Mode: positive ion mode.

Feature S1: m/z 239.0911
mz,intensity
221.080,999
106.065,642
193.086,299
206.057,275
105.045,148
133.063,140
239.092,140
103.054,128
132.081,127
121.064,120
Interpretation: Composition C12H15O5+; not identified further. RT = 14.6 min.
Peak assignments: m/z 239.092 precursor; m/z 221.080 C12H13O4+ loss of H2O; m/z 206.057 C11H10O4+•; m/z 193.086 C11H13O3+ loss of CH2O2; m/z 121.064 C8H9O+ loss of C4H6O4; m/z 103.054 C8H7+ loss of C4H8O5

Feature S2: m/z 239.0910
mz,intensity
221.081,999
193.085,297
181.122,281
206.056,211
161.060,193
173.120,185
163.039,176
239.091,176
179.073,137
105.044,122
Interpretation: Composition C12H15O5+; not identified further. RT = 14.2 min.
Peak assignments: m/z 239.091 precursor; m/z 221.081 C12H13O4+ loss of H2O; m/z 193.085 C11H13O3+ loss of CH2O2; m/z 163.039 C9H7O3+ loss of C3H8O2; m/z 161.060 C10H9O2+ loss of C2H6O3

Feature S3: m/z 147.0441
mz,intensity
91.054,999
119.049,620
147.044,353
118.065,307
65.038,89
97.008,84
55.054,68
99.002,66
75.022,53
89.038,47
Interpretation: Composition C9H7O2+; not identified further. RT = 14.2 min.
Peak assignments: m/z 147.044 precursor; m/z 119.049 C8H7O+ loss of CO; m/z 91.054 C7H7+ loss of C2O2; m/z 65.038 C5H5+ loss of C4H2O2

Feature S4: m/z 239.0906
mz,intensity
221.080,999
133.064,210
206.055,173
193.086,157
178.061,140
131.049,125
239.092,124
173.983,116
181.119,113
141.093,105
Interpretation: Composition C12H15O5+; not identified further. RT = 14.2 min.
Peak assignments: m/z 239.092 precursor; m/z 221.080 C12H13O4+ loss of H2O; m/z 193.086 C11H13O3+ loss of CH2O2; m/z 133.064 C9H9O+ loss of C3H6O4; m/z 131.049 C9H7O+ loss of C3H8O4

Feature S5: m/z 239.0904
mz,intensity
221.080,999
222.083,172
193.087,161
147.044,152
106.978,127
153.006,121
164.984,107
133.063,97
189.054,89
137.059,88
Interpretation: Composition C12H15O5+; not identified further. RT = 14.3 min.
Peak assignments: m/z 221.080 C12H13O4+ loss of H2O; m/z 189.054 C11H9O3+ loss of CH6O2; m/z 147.044 C9H7O2+ loss of C3H8O3; m/z 137.059 C8H9O2+ loss of C4H6O3

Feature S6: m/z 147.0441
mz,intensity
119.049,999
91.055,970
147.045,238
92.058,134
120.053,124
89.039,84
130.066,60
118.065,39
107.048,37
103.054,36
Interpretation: Composition C9H7O2+; not identified further. RT = 14.6 min.
Peak assignments: m/z 147.045 precursor; m/z 119.049 C8H7O+ loss of CO; m/z 91.055 C7H7+ loss of C2O2; m/z 89.039 C7H5+ loss of C2H2O2

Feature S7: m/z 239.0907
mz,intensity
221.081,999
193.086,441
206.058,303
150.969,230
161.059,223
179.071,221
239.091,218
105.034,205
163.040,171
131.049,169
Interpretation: Composition C12H15O5+; not identified further. RT = 14.2 min.
Peak assignments: m/z 239.091 precursor; m/z 221.081 C12H13O4+ loss of H2O; m/z 206.058 C11H10O4+•; m/z 193.086 C11H13O3+ loss of CH2O2; m/z 179.071 C10H11O3+ loss of C2H4O2; m/z 163.040 C9H7O3+ loss of C3H8O2; m/z 161.059 C10H9O2+ loss of C2H6O3; m/z 131.049 C9H7O+ loss of C3H8O4; m/z 105.034 C7H5O+ loss of C5H10O4

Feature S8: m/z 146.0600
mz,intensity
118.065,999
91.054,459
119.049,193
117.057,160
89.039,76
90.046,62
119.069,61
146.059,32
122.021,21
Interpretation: Composition C9H8NO+; not identified further. RT = 14.0 min.
Peak assignments: m/z 146.059 precursor; m/z 119.049 C8H7O+ loss of HCN; m/z 118.065 C8H8N+ loss of CO; m/z 117.057 C8H7N+•; m/z 91.054 C7H7+ loss of C2HNO; m/z 89.039 C7H5+ loss of C2H3NO

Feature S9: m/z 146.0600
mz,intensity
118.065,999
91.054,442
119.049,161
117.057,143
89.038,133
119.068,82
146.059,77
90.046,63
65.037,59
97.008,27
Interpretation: Composition C9H8NO+; not identified further. RT = 14.0 min.
Peak assignments: m/z 146.059 precursor; m/z 119.049 C8H7O+ loss of HCN; m/z 118.065 C8H8N+ loss of CO; m/z 117.057 C8H7N+•; m/z 91.054 C7H7+ loss of C2HNO; m/z 89.038 C7H5+ loss of C2H3NO

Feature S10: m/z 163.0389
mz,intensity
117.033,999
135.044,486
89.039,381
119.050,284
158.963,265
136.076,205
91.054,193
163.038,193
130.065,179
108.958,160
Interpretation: Composition C9H7O3+; not identified further. RT = 14.4 min.
Peak assignments: m/z 163.038 precursor; m/z 135.044 C8H7O2+ loss of CO; m/z 119.050 C8H7O+ loss of CO2; m/z 117.033 C8H5O+ loss of CH2O2; m/z 91.054 C7H7+ loss of C2O3; m/z 89.039 C7H5+ loss of C2H2O3

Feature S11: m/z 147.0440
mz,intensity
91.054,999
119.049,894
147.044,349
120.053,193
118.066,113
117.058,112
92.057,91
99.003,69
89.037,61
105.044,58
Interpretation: Composition C9H7O2+; not identified further. RT = 14.2 min.
Peak assignments: m/z 147.044 precursor; m/z 119.049 C8H7O+ loss of CO; m/z 91.054 C7H7+ loss of C2O2

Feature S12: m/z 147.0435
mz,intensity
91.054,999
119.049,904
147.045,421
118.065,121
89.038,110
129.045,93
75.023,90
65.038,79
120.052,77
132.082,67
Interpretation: Composition C9H7O2+; not identified further. RT = 14.6 min.
Peak assignments: m/z 147.045 precursor; m/z 119.049 C8H7O+ loss of CO; m/z 91.054 C7H7+ loss of C2O2; m/z 89.038 C7H5+ loss of C2H2O2; m/z 65.038 C5H5+ loss of C4H2O2

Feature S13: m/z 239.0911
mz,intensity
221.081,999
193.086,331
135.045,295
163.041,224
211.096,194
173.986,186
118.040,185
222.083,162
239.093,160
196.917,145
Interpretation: Composition C12H15O5+; not identified further. RT = 14.3 min.
Peak assignments: m/z 239.093 precursor; m/z 221.081 C12H13O4+ loss of H2O; m/z 211.096 C11H15O4+ loss of CO; m/z 193.086 C11H13O3+ loss of CH2O2; m/z 135.045 C8H7O2+ loss of C4H8O3

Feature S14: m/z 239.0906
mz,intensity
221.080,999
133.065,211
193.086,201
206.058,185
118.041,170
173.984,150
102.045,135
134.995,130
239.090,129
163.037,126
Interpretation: Composition C12H15O5+; not identified further. RT = 14.3 min.
Peak assignments: m/z 239.090 precursor; m/z 221.080 C12H13O4+ loss of H2O; m/z 193.086 C11H13O3+ loss of CH2O2; m/z 133.065 C9H9O+ loss of C3H6O4; m/z 118.041 C8H6O+•; m/z 102.045 C8H6+•

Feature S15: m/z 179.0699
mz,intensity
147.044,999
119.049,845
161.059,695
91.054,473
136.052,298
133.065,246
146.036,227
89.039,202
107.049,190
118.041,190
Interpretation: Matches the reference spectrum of Coniferyl aldehyde. Formula C10H10O3, ion [M+H]+, structure COc1cc(C=CC=O)ccc1O. (Phenols). RT = 14.1 min.
Peak assignments: m/z 161.059 C10H9O2+ loss of H2O; m/z 147.044 C9H7O2+ coumaroyl acylium; m/z 146.036 C9H6O2+•; m/z 136.052 C8H8O2+•; m/z 133.065 C9H9O+ loss of CH2O2; m/z 119.049 C8H7O+ loss of C2H4O2; m/z 118.041 C8H6O+•; m/z 107.049 C7H7O+ loss of C3H4O2; m/z 91.054 C7H7+ benzyl/tropylium; m/z 89.039 C7H5+ loss of C3H6O3

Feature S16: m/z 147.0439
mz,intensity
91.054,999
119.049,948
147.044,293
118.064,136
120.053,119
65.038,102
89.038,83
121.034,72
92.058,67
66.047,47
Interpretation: Composition C9H7O2+; not identified further. RT = 14.2 min.
Peak assignments: m/z 147.044 precursor; m/z 119.049 C8H7O+ loss of CO; m/z 91.054 C7H7+ loss of C2O2; m/z 89.038 C7H5+ loss of C2H2O2; m/z 65.038 C5H5+ loss of C4H2O2

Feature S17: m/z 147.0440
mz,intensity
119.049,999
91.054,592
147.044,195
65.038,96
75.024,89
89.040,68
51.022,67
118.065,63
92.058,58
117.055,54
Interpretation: Composition C9H7O2+; not identified further. RT = 14.6 min.
Peak assignments: m/z 147.044 precursor; m/z 119.049 C8H7O+ loss of CO; m/z 91.054 C7H7+ loss of C2O2; m/z 65.038 C5H5+ loss of C4H2O2

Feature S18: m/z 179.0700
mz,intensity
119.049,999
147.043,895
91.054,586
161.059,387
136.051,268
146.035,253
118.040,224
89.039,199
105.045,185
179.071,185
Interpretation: Likely formula C10H10O3 ([M+H]+, ion C10H11O3+). RT = 14.1 min.
Peak assignments: m/z 179.071 precursor; m/z 161.059 C10H9O2+ loss of H2O; m/z 147.043 C9H7O2+ loss of CH4O; m/z 136.051 C8H8O2+•; m/z 119.049 C8H7O+ loss of C2H4O2; m/z 91.054 C7H7+ loss of C3H4O3; m/z 89.039 C7H5+ loss of C3H6O3

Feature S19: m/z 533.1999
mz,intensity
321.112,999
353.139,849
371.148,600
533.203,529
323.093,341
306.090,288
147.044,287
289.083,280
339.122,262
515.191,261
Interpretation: Composition C27H33O11+; not identified further. RT = 14.4 min.
Peak assignments: m/z 533.203 precursor; m/z 515.191 C27H31O10+ loss of H2O; m/z 371.148 C21H23O6+ loss of C6H10O5; m/z 353.139 C21H21O5+ loss of C6H12O6; m/z 339.122 C20H19O5+ loss of C7H14O6; m/z 323.093 C19H15O5+; m/z 321.112 C20H17O4+; m/z 306.090 C19H14O4+•; m/z 147.044 C9H7O2+

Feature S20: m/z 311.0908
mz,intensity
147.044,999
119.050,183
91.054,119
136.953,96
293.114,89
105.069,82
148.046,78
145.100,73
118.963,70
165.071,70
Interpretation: Composition C18H15O5+; not identified further. RT = 14.0 min.
Peak assignments: m/z 147.044 C9H7O2+ loss of C9H8O3; m/z 119.050 C8H7O+ loss of C10H8O4; m/z 91.054 C7H7+

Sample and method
Organism: Stereospermum acuminatissimum
Study design: Dereplication of iridoid-type compounds in an extract of Stereospermum acuminatissimum using GNPS molecular networking.
Study: extraction of irridoids from stereospermum genus.
